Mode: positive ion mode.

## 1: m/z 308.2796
57.0704 (17, C4H9+), 69.0703 (3), 71.0858 (19, C5H11+), 74.0005 (3), 85.1012 (23, C6H13+), 89.0597 (100), 90.0634 (4), 90.9767 (22), 91.8899 (3), 107.0705 (5, C4H11O3+), 110.9824 (2), 115.8966 (2), 133.0863 (14), 142.0690 (3), 142.9781 (2), 151.0966 (96, C6H15O4+), 152.1001 (4), 291.2534 (10, C16H35O4+ (NH3 lost))
What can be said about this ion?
Likely formula C16H34O4 ([M+NH4]+, ion C16H38NO4+). Class: Organooxygen compounds. Elutes at 6.4 min.
Chance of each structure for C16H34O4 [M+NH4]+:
  2-[2-(2-decoxyethoxy)ethoxy]ethanol, CCCCCCCCCCOCCOCCOCCO 49%
  2-[2-[2-(8-methylnonoxy)ethoxy]ethoxy]ethanol, CC(C)CCCCCCCOCCOCCOCCO 14%
  2-[2-[2-(3-methylnonoxy)ethoxy]ethoxy]ethanol, CCCCCCC(C)CCOCCOCCOCCO 6%
  2-[2-[2-(7-methylnonoxy)ethoxy]ethoxy]ethanol, CCC(C)CCCCCCOCCOCCOCCO 4%
  none of these 27%

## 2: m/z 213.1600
57.0704 (3), 70.0656 (7, C4H8N+), 72.0811 (3), 83.0218 (3), 83.0857 (10, C6H11+), 88.0757 (100, C4H10NO+), 89.0597 (4), 95.0858 (4), 97.0650 (6, C6H9O+), 100.1123 (11, C6H14N+), 107.0858 (6, C8H11+), 114.0553 (5, C5H8NO2+ (C6H13N lost)), 131.0818 (4), 133.0866 (4), 137.0970 (5, C9H13O+ (C2H8N2O lost)), 141.1800 (4), 166.9715 (3), 213.1598 (40, C11H21N2O2+ (precursor))
Annotation?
Likely formula C11H20N2O2 ([M+H]+, ion C11H21N2O2+). Elutes at 4.1 min.

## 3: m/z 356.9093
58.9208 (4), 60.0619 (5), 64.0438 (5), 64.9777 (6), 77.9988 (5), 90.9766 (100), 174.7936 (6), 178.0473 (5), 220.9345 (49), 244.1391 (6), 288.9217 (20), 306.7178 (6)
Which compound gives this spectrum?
Unknown. Elutes at 4.1 min.

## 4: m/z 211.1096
57.0340 (4, C3H5O+), 57.0704 (8, C4H9+), 69.0701 (5, C5H9+), 85.0648 (6, C5H9O+), 87.0441 (14), 89.0598 (12), 95.0853 (4, C7H11+), 98.9842 (100, H4O4P+), 105.0337 (8), 107.0858 (5, C8H11+), 109.1012 (11, C8H13+), 111.0804 (6, C7H11O+), 119.0856 (5), 133.0863 (4), 149.0595 (7), 153.0916 (4), 172.9684 (4), 195.1230 (9)
Best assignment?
Likely formula C8H19O4P ([M+H]+, ion C8H20O4P+). Elutes at 6.3 min.
Chance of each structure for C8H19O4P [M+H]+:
  Di-n-butyl phosphate, CCCCOP(=O)(O)OCCCC 29%
  2-Ethylhexyl dihydrogen phosphate, CCCCC(CC)COP(=O)(O)O 4%
  Octyl dihydrogen phosphate, CCCCCCCCOP(=O)(O)O 3%
  none of these 64%

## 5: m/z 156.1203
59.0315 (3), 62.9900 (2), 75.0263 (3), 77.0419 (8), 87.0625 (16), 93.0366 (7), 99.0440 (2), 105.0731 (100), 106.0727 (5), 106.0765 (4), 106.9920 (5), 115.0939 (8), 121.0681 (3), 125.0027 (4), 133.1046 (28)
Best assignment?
Unassigned. Elutes at 5.2 min.

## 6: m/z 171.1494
55.0547 (6, C4H7+), 57.0704 (5, C4H9+), 67.0545 (4), 72.0446 (15, C3H6NO+ (C6H13N lost)), 72.0811 (8, C4H10N+ (C5H9NO lost)), 83.0855 (5, C6H11+ (C3H8N2O lost)), 89.0710 (24, C3H9N2O+ (C6H10 lost)), 95.0858 (3), 100.1121 (100, C6H14N+ (C3H5NO lost)), 101.1155 (5), 109.0264 (3), 109.1012 (6, C8H13+ (CH6N2O lost)), 113.1075 (5, C6H13N2+ (C3H6O lost)), 126.0914 (3), 128.1437 (9, C8H18N+ (HNCO lost)), 130.0614 (6), 168.1349 (3), 171.1493 (30, C9H19N2O+ (precursor))
Best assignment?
Likely formula C9H18N2O ([M+H]+, ion C9H19N2O+). Elutes at 6.7 min.
Chance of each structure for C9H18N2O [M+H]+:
  3-amino-N-cyclohexylpropanamide, NCCC(=O)NC1CCCCC1 4%
  1-Cyclohexyl-3-ethylurea, CCNC(=O)NC1CCCCC1 4%
  2-amino-N-cyclohexylpropanamide, CC(N)C(=O)NC1CCCCC1 3%
  none of these 89%

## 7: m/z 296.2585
57.0704 (97, C4H9+), 67.0545 (28, C5H7+), 69.0701 (32, C5H9+), 71.0858 (80, C5H11+), 81.0700 (76, C6H9+), 83.0857 (20, C6H11+), 87.0441 (27, C4H7O2+), 90.9767 (43), 95.0856 (42, C7H11+), 109.1013 (41, C8H13+), 121.1014 (62, C9H13+), 123.1171 (53, C9H15+), 127.1120 (24, C8H15O+), 139.1121 (30, C9H15O+), 141.1277 (100, C9H17O+), 183.1383 (41, C11H19O2+), 279.2319 (90, C18H31O2+ (NH3 lost)), 296.2583 (23, C18H34NO2+ (precursor))
Best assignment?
The ion is C18H34NO2+. Elutes at 6.4 min.

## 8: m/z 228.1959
55.0547 (18, C4H7+), 67.0545 (28, C5H7+), 69.0702 (21, C5H9+), 81.0700 (42, C6H9+), 83.0856 (42, C6H11+), 93.0699 (12, C7H9+), 95.0855 (100, C7H11+), 97.1012 (32, C7H13+), 109.1013 (67, C8H13+), 111.0805 (12, C7H11O+), 119.0857 (18, C9H11+), 133.1014 (21, C10H13+ (C3H13NO2 lost)), 147.1170 (12, C11H15+ (C2H11NO2 lost)), 175.1483 (66, C13H19+ (2 H2O + NH3 lost)), 176.1516 (11), 193.1591 (24, C13H21O+ (H2O + NH3 lost)), 212.0657 (10), 228.1958 (12, C13H26NO2+ (precursor))
Best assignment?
The ion is C13H26NO2+. Elutes at 5.3 min.

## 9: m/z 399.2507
55.0547 (39, C4H7+), 57.0703 (74, C4H9+), 59.0496 (8, C3H7O+), 83.0857 (38, C6H11+), 89.0599 (5, C4H9O2+), 90.9765 (4), 91.8890 (4), 98.9843 (18, H4O4P+), 101.0962 (36, C6H13O+), 125.0001 (8, C2H6O4P+), 128.9537 (17), 143.0106 (24, C2H8O5P+), 199.0734 (100, C6H16O5P+), 200.0769 (9), 271.1545 (4), 299.1619 (46, C12H28O6P+), 300.1651 (5), 311.2947 (5)
Annotation?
Tri(butoxyethyl)phosphate, CCCCOCCOP(=O)(OCCOCCCC)OCCOCCCC; C18H39O7P, [M+H]+. No standard was run. Elutes at 6.6 min.
Chance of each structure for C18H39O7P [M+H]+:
  Tri(butoxyethyl)phosphate, CCCCOCCOP(=O)(OCCOCCCC)OCCOCCCC 96%
  none of these 4%

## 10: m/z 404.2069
69.0338 (12, C4H5O+), 81.0337 (2), 83.0492 (4), 85.0285 (2), 93.0699 (6, C7H9+), 105.0700 (100, C8H9+), 106.0734 (8), 111.0443 (4), 119.0493 (2), 121.0650 (42, C8H9O+), 122.0684 (4), 129.0549 (6, C6H9O3+), 147.0654 (6, C6H11O4+), 267.1223 (2)
What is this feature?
Likely formula C22H26O6 ([M+NH4]+, ion C22H30NO6+). Elutes at 5.4 min.
Chance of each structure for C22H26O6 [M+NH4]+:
  Cc1ccc(C2OC3COC(c4ccc(C)cc4)OC3C(C(O)CO)O2)cc1 47%
  Cc1ccc(C2OCC(C(O)C(O)C3COC(c4ccc(C)cc4)O3)O2)cc1 9%
  Cc1ccccc1C1OC2COC(c3ccccc3C)OC2C(C(O)CO)O1 4%
  Cc1ccc(C2OCC(C3OC(c4ccc(C)cc4)OC3C(O)CO)O2)cc1 3%
  none of these 37%

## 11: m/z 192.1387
59.0495 (2), 72.0446 (3), 87.0441 (5), 100.0244 (3), 100.0758 (6, C5H10NO+ (C7H8 lost)), 109.0650 (3), 110.0088 (5), 119.0494 (100, C8H7O+ (C4H11N lost)), 120.0528 (9), 128.0195 (26), 129.0202 (4), 130.0170 (2), 135.0443 (5), 146.0301 (3), 149.0601 (3), 192.1386 (58, C12H18NO+ (precursor))
Best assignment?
The ion is C12H18NO+. Elutes at 5.0 min.

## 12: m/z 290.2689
56.0500 (4, C3H6N+), 57.0703 (2, C4H9+), 58.0656 (5, C3H8N+), 71.0858 (2, C5H11+), 74.0602 (7, C3H8NO+), 80.8901 (1), 86.0600 (2, C4H8NO+), 88.0757 (7, C4H10NO+), 90.9766 (2), 118.0863 (3, C5H12NO2+), 122.0814 (8, C4H12NO3+), 148.8692 (1), 242.2478 (34, C15H32NO+ (CH4O2 lost)), 243.2513 (6), 263.0585 (1), 272.2588 (3, C16H34NO2+ (H2O lost)), 273.2611 (1), 290.2689 (100, C16H36NO3+ (precursor))
Identity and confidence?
The ion is C16H36NO3+. Class: Organonitrogen compounds. Elutes at 5.0 min.

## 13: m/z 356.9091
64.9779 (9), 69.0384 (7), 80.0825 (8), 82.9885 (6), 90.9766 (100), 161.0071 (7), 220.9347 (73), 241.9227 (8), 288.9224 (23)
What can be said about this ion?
Not annotated. Elutes at 4.8 min.

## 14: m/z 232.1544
57.0341 (4), 59.0496 (4, C3H7O+), 69.0702 (10, C5H9+), 79.0544 (6, C6H7+), 95.0855 (15, C7H11+), 96.9219 (13), 97.0649 (100, C6H9O+), 99.0441 (24, C5H7O2+), 101.0598 (13, C5H9O2+), 109.1015 (5, C8H13+), 113.0963 (5, C7H13O+), 115.0755 (6, C6H11O2+), 123.0807 (15, C8H11O+), 133.1020 (5, C10H13+ (CH9NO4 lost)), 137.0965 (12, C9H13O+ (C2H9NO3 lost)), 164.9300 (22), 191.0289 (5), 215.1277 (11, C11H19O4+ (NH3 lost))
Identity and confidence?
Likely formula C11H18O4 ([M+NH4]+, ion C11H22NO4+). Elutes at 4.3 min.

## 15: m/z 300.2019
80.9480 (8), 89.0598 (100, C4H9O2+), 95.0854 (11, C7H11+), 96.9217 (8), 122.9657 (6), 123.0805 (8, C8H11O+), 133.0862 (45, C6H13O3+), 159.0042 (6), 164.9298 (12), 177.1123 (12), 178.0913 (6), 186.9125 (21), 195.1237 (11, C8H19O5+), 237.1850 (9), 257.8936 (7), 265.1447 (7), 283.1752 (41, C12H27O7+ (NH3 lost)), 286.9272 (6)
What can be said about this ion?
Hexaethylene glycol, OCCOCCOCCOCCOCCOCCO; C12H26O7, [M+NH4]+. No standard was run. Elutes at 5.3 min.
Chance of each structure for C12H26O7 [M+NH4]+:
  Hexaethylene glycol, OCCOCCOCCOCCOCCOCCO 92%
  none of these 8%

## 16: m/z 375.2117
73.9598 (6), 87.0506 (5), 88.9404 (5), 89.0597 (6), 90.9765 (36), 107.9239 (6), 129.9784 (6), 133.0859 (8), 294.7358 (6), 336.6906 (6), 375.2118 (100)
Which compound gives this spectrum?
Unassigned. Elutes at 5.1 min.

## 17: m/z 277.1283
64.9778 (4), 80.9480 (14), 87.0077 (3), 90.9767 (4), 105.0183 (10, C3H5O4+), 115.0392 (5, C5H7O3+), 129.0185 (13, C5H5O4+), 133.0498 (17, C5H9O4+), 139.0030 (5), 157.0132 (3), 157.0495 (100, C7H9O4+), 158.0529 (7), 164.9300 (2), 203.0915 (2)
Best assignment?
Triethyl citrate, CCOC(=O)CC(O)(CC(=O)OCC)C(=O)OCC; C12H20O7, [M+H]+. No standard was run. Class: Carboxylic acids and derivatives. Elutes at 4.7 min.
Chance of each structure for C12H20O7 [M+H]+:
  Triethyl citrate, CCOC(=O)CC(O)(CC(=O)OCC)C(=O)OCC 92%
  none of these 8%

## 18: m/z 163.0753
55.9033 (3), 59.0609 (8), 83.0605 (11), 100.0245 (3), 105.0336 (100, C7H5O+ (C3H6O lost)), 106.0371 (7), 107.0605 (13), 113.9639 (7), 122.0715 (5), 124.0872 (8), 130.0936 (3), 148.0872 (14), 149.8086 (4), 163.0754 (29, C10H11O2+ (precursor))
Which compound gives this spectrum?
The ion is C10H11O2+. May be an in-source fragment. Elutes at 6.6 min.

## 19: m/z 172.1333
67.0546 (59, C5H7+), 72.0446 (7), 81.0701 (6, C6H9+ (C3H9NO2 lost)), 83.0857 (12, C6H11+ (C3H7NO2 lost)), 89.0711 (17), 91.0542 (5, C7H7+ (C2H11NO2 lost)), 93.0699 (5, C7H9+ (C2H9NO2 lost)), 95.0856 (6, C7H11+ (C2H7NO2 lost)), 100.1121 (76), 109.1014 (100, C8H13+ (CH5NO2 lost)), 110.1049 (8), 111.0808 (5, C7H11O+ (C2H7NO lost)), 119.0858 (10, C9H11+ (2 H2O + NH3 lost)), 128.1437 (20), 148.9770 (5), 150.0143 (8), 155.1069 (18, C9H15O2+ (NH3 lost)), 172.1331 (5, C9H18NO2+ (precursor))
What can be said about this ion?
The ion is C9H18NO2+. Elutes at 6.3 min.

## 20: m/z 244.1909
69.0702 (5, C5H9+), 81.0700 (14, C6H9+), 83.0857 (10, C6H11+), 93.0699 (5, C7H9+), 95.0856 (11, C7H11+), 97.0649 (4), 97.1012 (8, C7H13+), 107.0856 (9, C8H11+), 121.1014 (9, C9H13+), 163.1481 (19, C12H19+ (CH7NO3 lost)), 173.1326 (8, C13H17+ (H9NO3 lost)), 180.1749 (37, C12H22N+ (CH2O2 + H2O lost)), 181.1589 (6, C12H21O+ (CH5NO2 lost)), 181.1782 (4), 198.1858 (5, C12H24NO+ (CH2O2 lost)), 208.1698 (17, C13H22NO+ (2 H2O lost)), 226.1802 (100, C13H24NO2+ (H2O lost)), 227.1836 (17)
Annotation?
Likely formula C13H25NO3 ([M+H]+, ion C13H26NO3+). Class: Fatty Acyls. Elutes at 4.8 min.
Chance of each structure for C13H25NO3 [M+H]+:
  13-amino-13-oxotridecanoic acid, NC(=O)CCCCCCCCCCCC(=O)O (in silico) 21%
  none of these 79%

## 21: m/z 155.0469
51.9405 (2), 72.9373 (9), 75.0262 (3), 77.0418 (3), 87.0626 (5), 90.9476 (3), 93.0366 (4), 95.0855 (4), 98.9842 (100, H4O4P+ (C4H8 lost)), 105.0731 (53), 109.1013 (3), 110.0600 (2), 113.9638 (21), 115.0938 (3), 121.0680 (2), 127.0156 (8, C2H8O4P+ (C2H4 lost)), 131.9745 (5), 133.1046 (18)
What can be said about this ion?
The ion is C4H12O4P+. May be an in-source fragment. Elutes at 4.0 min.

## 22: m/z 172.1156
55.0547 (4, C4H7+), 57.0704 (72, C4H9+), 59.9907 (17, CH2NS+), 72.0446 (9), 72.0811 (4, C4H10N+), 83.0857 (4), 86.0965 (4, C5H12N+ (C4H6S lost)), 89.0710 (17), 100.1121 (100, C6H14N+ (C3H4S lost)), 101.1155 (10), 109.1013 (6, C8H13+ (CH5NS lost)), 111.0806 (4), 116.0530 (16, C5H10NS+ (C4H8 lost)), 122.0195 (5), 126.0916 (4), 128.1436 (18, C8H18N+ (CS lost)), 148.9770 (6), 150.0143 (10)
Annotation?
The ion is C9H18NS+. Class: Isothiocyanates. May be an in-source fragment. Elutes at 6.3 min.

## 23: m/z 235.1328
57.0704 (100, C4H9+), 78.1092 (6), 87.0442 (12, C4H7O2+), 90.9766 (19), 95.0857 (7, C7H11+), 103.0389 (7, C4H7O3+), 107.0704 (7, C4H11O3+), 151.0754 (7, C9H11O2+ (C5H8O lost)), 161.0598 (12, C10H9O2+ (C4H10O lost)), 172.9779 (15), 179.0704 (59, C10H11O3+ (C4H8 lost)), 180.0732 (8), 189.1871 (6), 210.1681 (8), 211.1629 (6), 217.1224 (18, C14H17O2+ (H2O lost)), 235.1327 (99, C14H19O3+ (precursor))
Annotation?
The ion is C14H19O3+. Elutes at 5.7 min.

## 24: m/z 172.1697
57.0704 (6, C4H9+), 67.0545 (4, C5H7+), 72.0446 (5, C3H6NO+), 72.0810 (5, C4H10N+), 88.0757 (17, C4H10NO+ (C6H12 lost)), 89.0710 (7), 100.1121 (100, C6H14N+ (C4H8O lost)), 101.1156 (10), 102.0914 (8, C5H12NO+ (C5H10 lost)), 109.1013 (6, C8H13+ (C2H9NO lost)), 122.0194 (10), 128.1436 (23, C8H18N+ (C2H4O lost)), 130.9666 (9), 132.0039 (7), 142.1468 (6), 148.9769 (9), 150.0143 (19), 172.1696 (82, C10H22NO+ (precursor))
What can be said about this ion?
Likely formula C10H21NO ([M+H]+, ion C10H22NO+). Elutes at 5.5 min.
Chance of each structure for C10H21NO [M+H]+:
  N,N-Dimethyloctanamide, CCCCCCCC(=O)N(C)C 8%
  N-pentylpentanamide, CCCCCNC(=O)CCCC 5%
  Decanamide, CCCCCCCCCC(N)=O 5%
  none of these 82%

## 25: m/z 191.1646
57.0704 (18, C4H9+), 59.0496 (100, C3H7O+), 60.0529 (3), 87.0442 (4), 105.9631 (4), 110.0089 (7), 128.0195 (37), 146.0301 (3), 167.9777 (3)
Annotation?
Likely formula C10H22O3 ([M+H]+, ion C10H23O3+). Elutes at 4.7 min.
Chance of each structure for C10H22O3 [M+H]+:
  1-(1-butoxypropan-2-yloxy)propan-2-ol, CCCCOCC(C)OCC(C)O 27%
  2-(2-butoxypropoxy)propan-1-ol, CCCCOC(C)COC(C)CO 5%
  3-(3-butoxypropoxy)propan-1-ol, CCCCOCCCOCCCO (in silico) 3%
  1-(2-butoxypropoxy)propan-2-ol, CCCCOC(C)COCC(C)O 3%
  none of these 62%

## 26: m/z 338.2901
57.0704 (11, C4H9+), 71.0858 (37, C5H11+), 85.0106 (5), 85.1012 (16, C6H13+), 85.1203 (5), 89.0597 (100), 91.8886 (8), 107.0706 (9, C4H11O3+), 133.0862 (46), 135.0033 (7), 151.0966 (10, C6H15O4+), 177.1124 (5), 179.1129 (5), 183.8416 (6), 195.1228 (28, C8H19O5+), 214.9654 (5), 321.2637 (26, C17H37O5+ (NH3 lost)), 322.2671 (6)
Identity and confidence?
Likely formula C17H36O5 ([M+NH4]+, ion C17H40NO5+). Class: Organooxygen compounds. Elutes at 6.1 min.
Chance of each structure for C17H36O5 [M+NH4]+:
  2-[2-[2-(2-nonoxyethoxy)ethoxy]ethoxy]ethanol, CCCCCCCCCOCCOCCOCCOCCO 29%
  2-[2-[2-[2-(7-methyloctoxy)ethoxy]ethoxy]ethoxy]ethanol, CC(C)CCCCCCOCCOCCOCCOCCO 18%
  2-[2-[2-[2-(6-methyloctoxy)ethoxy]ethoxy]ethoxy]ethanol, CCC(C)CCCCCOCCOCCOCCOCCO 9%
  none of these 44%

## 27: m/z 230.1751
95.0857 (6, C7H11+), 97.0647 (7, C6H9O+), 107.0857 (4, C8H11+), 109.1014 (10, C8H13+), 111.0806 (10, C7H11O+), 119.0857 (13, C9H11+), 121.1013 (38, C9H13+), 135.1166 (4, C10H15+ (C2H9NO3 lost)), 137.0964 (38, C9H13O+ (C3H11NO2 lost)), 138.0999 (6), 149.1327 (20, C11H17+ (CH7NO3 lost)), 150.1360 (4), 153.1278 (5, C10H17O+ (C2H7NO2 lost)), 177.1275 (36, C12H17O+ (2 H2O + NH3 lost)), 178.1310 (4), 195.1385 (100, C12H19O2+ (H2O + NH3 lost)), 196.1417 (20), 213.1486 (11, C12H21O3+ (NH3 lost))
Which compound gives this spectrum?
Likely formula C12H20O3 ([M+NH4]+, ion C12H24NO3+). Elutes at 4.7 min.

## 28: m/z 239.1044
73.0286 (4, C3H5O2+), 89.0597 (19, C4H9O2+), 90.9767 (2), 98.9842 (100, H4O4P+), 100.1121 (3), 123.0806 (3), 127.0157 (72, C2H8O4P+), 133.0863 (7), 155.0469 (82, C4H12O4P+ (C5H8O lost)), 156.0503 (4), 195.1230 (2), 222.1470 (2), 239.1043 (3, C9H20O5P+ (precursor))
What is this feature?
Likely formula C9H19O5P ([M+H]+, ion C9H20O5P+). Class: Organic phosphoric acids and derivatives. Elutes at 4.4 min.
Chance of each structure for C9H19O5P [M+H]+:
  CCOP(=O)(OCC)OCC=C(C)CO (in silico) 13%
  none of these 87%

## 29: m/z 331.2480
71.0859 (15, C5H11+), 81.0701 (15, C6H9+), 85.1013 (16, C6H13+), 93.0700 (14, C7H9+), 95.0855 (22, C7H11+), 99.0804 (12, C6H11O+), 113.0963 (19, C7H13O+), 121.1013 (28, C9H13+), 128.9538 (43), 139.1121 (24, C9H15O+), 147.1171 (11, C11H15+), 149.0600 (13, C9H9O2+), 165.1275 (15, C11H17O+), 203.1279 (12, C10H19O4+), 277.2162 (59, C18H29O2+ (3 H2O lost)), 278.2202 (14), 295.2268 (100, C18H31O3+ (2 H2O lost)), 296.2304 (26)
Best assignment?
Likely formula C18H34O5 ([M+H]+, ion C18H35O5+). Elutes at 5.0 min.

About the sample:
Instrument: Q Exactive
Study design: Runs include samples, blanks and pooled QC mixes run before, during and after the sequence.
Project: Laboratory UC Berkeley Metabolomics
Keywords: metabolomics, LC/MS
